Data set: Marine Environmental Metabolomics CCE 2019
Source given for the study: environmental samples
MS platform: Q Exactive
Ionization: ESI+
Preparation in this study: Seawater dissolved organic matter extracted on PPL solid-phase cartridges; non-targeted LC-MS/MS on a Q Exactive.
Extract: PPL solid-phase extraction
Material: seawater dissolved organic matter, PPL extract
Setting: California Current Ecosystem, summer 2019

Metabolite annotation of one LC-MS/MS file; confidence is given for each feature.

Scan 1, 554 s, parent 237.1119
strong (>30%): 209.1173 [C12H17O3+ (CO lost)]
medium (5-30%): 83.0497 [C5H7O+] 107.0860 [C8H11+] 109.1015 [C8H13+] 111.0444 [C6H7O2+] 121.1015 125.0598 [C7H9O2+] 137.0961 [C9H13O+] 145.1012 149.0959 [C10H13O+ (C3H4O3 lost)] 153.0548 [C8H9O3+ (C5H8O lost)] 159.1169 [C12H15+ (CH2O4 lost)] 163.1118 [C11H15O+ (C2H2O3 lost)] 177.1275 181.1224 [C11H17O2+ (C2O2 lost)] 191.1067 [C12H15O2+ (CH2O2 lost)] 195.1016 [C11H15O3+ (C2H2O lost)] 201.1639 205.1224 219.1384 219.1739 237.1101
ID: The ion is C13H17O4+. Estimated probability 0.99.
Candidates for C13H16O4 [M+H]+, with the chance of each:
- 6% CC1(C)CC(=O)C2=C(C1)OC1OC(=O)CC21C
- 6% CC1(C)CC(=O)C2=C(C1)OC1(CCC(=O)O1)C2
- 88% not listed

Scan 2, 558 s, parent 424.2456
strong (>30%): 81.0706 [C6H9+] 95.0861 [C7H11+] 109.1015 [C8H13+] 118.0865 [C5H12NO2+] 283.2265 388.1628
medium (5-30%): 79.0548 [C6H7+] 87.0444 [C4H7O2+] 93.0705 [C7H9+] 100.0761 [C5H10NO+] 105.0703 [C8H9+] 107.0857 [C8H11+] 119.0858 [C9H11+] 121.1017 133.1013 143.0859 [C11H11+] 145.1015 197.1328 [C15H17+] 371.1843 386.1647 389.1931 389.2371
ID: LPE 14:1, C19H38NO7P, [M+H]+; lysophosphatidylethanolamine by its class-specific fragments. The chain is known only by its carbons and double bonds.

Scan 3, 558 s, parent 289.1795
strong (>30%): 151.0755 [C9H11O2+] 243.1746 [C17H23O+ (CH2O2 lost)] 271.1693 [C18H23O2+ (H2O lost)] 289.1795 [precursor]
medium (5-30%): 81.0705 [C6H9+] 95.0860 [C7H11+] 109.0652 [C7H9O+] 119.0857 [C9H11+] 133.1015 145.1011 157.1014 [C12H13+] 159.1169 [C12H15+] 171.1170 [C13H15+] 173.0963 [C12H13O+] 185.1327 [C14H17+] 187.1117 [C13H15O+] 215.1073 [C14H15O2+ (C4H10O lost)] 217.1220 225.1636 [C17H21+ (CH2O2 + H2O lost)] 229.1225 [C15H17O2+ (C3H8O lost)] 229.1584 271.1335
ID: The ion is C18H25O3+. Estimated probability 0.97.

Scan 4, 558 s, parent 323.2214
strong (>30%): 91.0547 [C7H7+] 105.0702 [C8H9+] 119.0857 [C9H11+] 121.1014 131.0856 [C10H11+] 133.1012 135.1168 [C10H15+] 145.1012 147.1168 [C11H15+] 213.1637 [C16H21+] 231.1742 [C16H23O+ (C3H8O3 lost)] 323.2216 [precursor]
medium (5-30%): 79.0548 [C6H7+] 81.0705 [C6H9+] 93.0704 [C7H9+] 95.0860 [C7H11+] 99.0808 [C6H11O+] 107.0859 [C8H11+] 157.1011 [C12H13+] 171.1168 [C13H15+] 189.1637 [C14H21+] 203.1794 [C15H23+]
ID: The ion is C19H31O4+. Estimated probability 1.00.

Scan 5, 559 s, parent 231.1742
strong (>30%): 213.1637 [C16H21+ (H2O lost)] 231.1743 [precursor]
medium (5-30%): 81.0705 [C6H9+] 91.0548 [C7H7+] 105.0703 [C8H9+] 117.0702 [C9H9+] 119.0858 [C9H11+] 121.1014 131.0856 [C10H11+] 133.1013 143.0855 [C11H11+ (C5H12O lost)] 145.1012 147.1169 [C11H15+ (C5H8O lost)] 157.1012 [C12H13+ (C4H10O lost)] 171.1169 [C13H15+ (C3H8O lost)] 185.1326 [C14H17+ (C2H6O lost)] 187.1481 [C14H19+ (C2H4O lost)] 189.1276 [C13H17O+ (C3H6 lost)] 213.1285
weak (<5%): 79.0548 [C6H7+] 93.0703 [C7H9+] 109.0288
ID: The ion is C16H23O+. Estimated probability 1.00.

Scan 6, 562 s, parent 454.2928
strong (>30%): 104.1074 [C5H14NO+] 184.0733 [C5H15NO4P+]
medium (5-30%): 81.0705 [C6H9+] 84.0814 [C5H10N+] 86.0970 [C5H12N+] 93.0708 [C7H9+] 95.0498 [C6H7O+] 95.0859 [C7H11+] 105.0702 [C8H9+] 107.0860 [C8H11+] 109.0654 [C7H9O+] 109.1018 [C8H13+] 121.1017 133.1016 135.0806 [C9H11O+] 145.1013 157.1015 [C12H13+] 208.2062 [C14H26N+] 365.1520 418.4156 436.2820 454.2928 [precursor]
ID: Fragments are those of a lysophosphatidylcholine. Mass fits LPC 13:0, C21H44NO7P, as [M+H]+. Branching and the place of the chain on the backbone are not determined.

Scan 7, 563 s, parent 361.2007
strong (>30%): 361.2011 [precursor]
medium (5-30%): 81.0706 [C6H9+] 91.0548 [C7H7+] 93.0703 [C7H9+] 95.0859 [C7H11+] 105.0703 [C8H9+] 107.0859 [C8H11+] 109.0651 [C7H9O+] 119.0858 [C9H11+] 121.1013 133.1010 137.0963 [C9H13O+] 145.1011 151.0755 [C9H11O2+] 157.1014 [C12H13+] 159.1167 [C12H15+] 283.1699 [C19H23O2+ (C2H6O3 lost)] 297.1856 [C20H25O2+ (CH2O2 + H2O lost)] 315.1125 315.1956 [C20H27O3+ (CH2O2 lost)] 325.1804 [C21H25O3+ (2 H2O lost)] 343.1912 [C21H27O4+ (H2O lost)]
ID: The ion is C21H29O5+. Estimated probability 1.00.

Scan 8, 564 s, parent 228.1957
strong (>30%): 81.0705 [C6H9+] 83.0862 [C6H11+] 95.0860 [C7H11+] 109.1016 [C8H13+] 175.1482 [C13H19+ (2 H2O + NH3 lost)]
medium (5-30%): 79.0547 [C6H7+] 85.0654 [C5H9O+] 91.0545 [C7H7+] 93.0701 [C7H9+] 97.1017 [C7H13+] 105.0703 [C8H9+] 107.0857 [C8H11+] 111.0806 [C7H11O+] 119.0857 [C9H11+] 121.1016 123.1169 [C9H15+] 133.1010 147.1167 [C11H15+ (C2H11NO2 lost)] 151.1481 [C11H19+ (C2H7NO2 lost)] 193.1586 [C13H21O+ (H2O + NH3 lost)] 211.1694 [C13H23O2+ (NH3 lost)] 228.1973 [precursor]
ID: The ion is C13H26NO2+. Likely class: Fatty Acyls. Estimated probability 1.00.
